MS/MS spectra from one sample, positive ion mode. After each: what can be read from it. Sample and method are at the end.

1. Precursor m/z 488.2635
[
113.0595/100% <C6H9O2+>
131.0700/26% <C6H11O3+>
179.1063/13% <C11H15O2+>
247.1323/8% <C15H19O3+>
265.1428/6% <C15H21O4+>
]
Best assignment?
Likely formula C27H34O7 ([M+NH4]+, ion C27H38NO7+). Class: Benzene and substituted derivatives. Retention time: 324 s.

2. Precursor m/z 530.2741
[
113.0594/48% <C6H9O2+>
129.0542/100% <C6H9O3+>
135.0800/6% <C9H11O+>
235.1322/5% <C14H19O3+>
263.1270/19% <C15H19O4+>
291.1580/9% <C17H23O4+>
]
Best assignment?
Likely formula C29H36O8 ([M+NH4]+, ion C29H40NO8+). Class: Benzene and substituted derivatives. Retention time: 336 s.

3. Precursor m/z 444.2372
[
87.0440/70% <C4H7O2+>
113.0595/100% <C6H9O2+>
221.1169/11% <C13H17O3+>
]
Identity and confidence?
The ion is best explained as C25H34NO6+. Retention time: 338 s.

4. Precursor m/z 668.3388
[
89.0596/2%
113.0596/10% <C6H9O2+>
133.0858/2%
241.1045/3% <C10H18NaO5+>
307.2627/2% <C20H35O2+>
309.1301/38% <C14H22NaO6+>
502.2403/10% <C25H37NNaO8+>
668.3403/100% <precursor>
]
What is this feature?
The ion is C35H51NNaO10+. This ion alone may not settle the call. Retention time: 350 s.

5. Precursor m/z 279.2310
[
81.0698/91% <C6H9+>
95.0853/100% <C7H11+>
99.0801/58% <C6H11O+>
109.1009/48% <C8H13+>
123.1164/35% <C9H15+>
147.1164/63% <C11H15+>
149.0229/42%
165.1270/35% <C11H17O+>
261.2204/36% <C18H29O+ (loss of H2O)>
279.2309/93% <precursor>
]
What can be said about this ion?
The ion is C18H31O2+. Retention time: 327 s.

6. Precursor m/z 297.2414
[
81.0699/50% <C6H9+>
93.0698/11% <C7H9+>
95.0854/51% <C7H11+>
107.0854/11% <C8H11+>
109.1011/44% <C8H13+>
121.1010/18% <C9H13+>
123.1166/27% <C9H15+>
135.1166/18% <C10H15+>
169.1221/100% <C10H17O2+>
279.2312/44% <C18H31O2+ (loss of H2O)>
]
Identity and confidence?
The ion is C18H33O3+. Retention time: 342 s.

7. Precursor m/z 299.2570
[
81.0699/100% <C6H9+>
83.0855/77% <C6H11+>
95.0854/71% <C7H11+>
97.1011/87% <C7H13+>
109.1010/56% <C8H13+>
111.1167/40% <C8H15+>
123.1166/54% <C9H15+>
141.1272/87% <C9H17O+>
245.2260/51% <C18H29+ (loss of 3 H2O)>
263.2364/37% <C18H31O+ (loss of 2 H2O)>
]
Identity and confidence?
The ion is C18H35O3+. Retention time: 355 s.

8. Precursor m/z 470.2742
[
113.0594/100% <C6H9O2+>
123.1165/10% <C9H15+>
151.1114/4% <C10H15O+>
279.1583/15% <C16H23O4+>
]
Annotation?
Likely formula C24H36O8 ([M+NH4]+, ion C24H40NO8+). Retention time: 323 s.

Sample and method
Organism: Homo sapiens
Mass spectrometer: Q Exactive
Material: tooth powder
Method: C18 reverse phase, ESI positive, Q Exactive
Clinical group: no disease reported
Extract: methanol-water (1:1)
Study: phase2 1000 teeth
Accession: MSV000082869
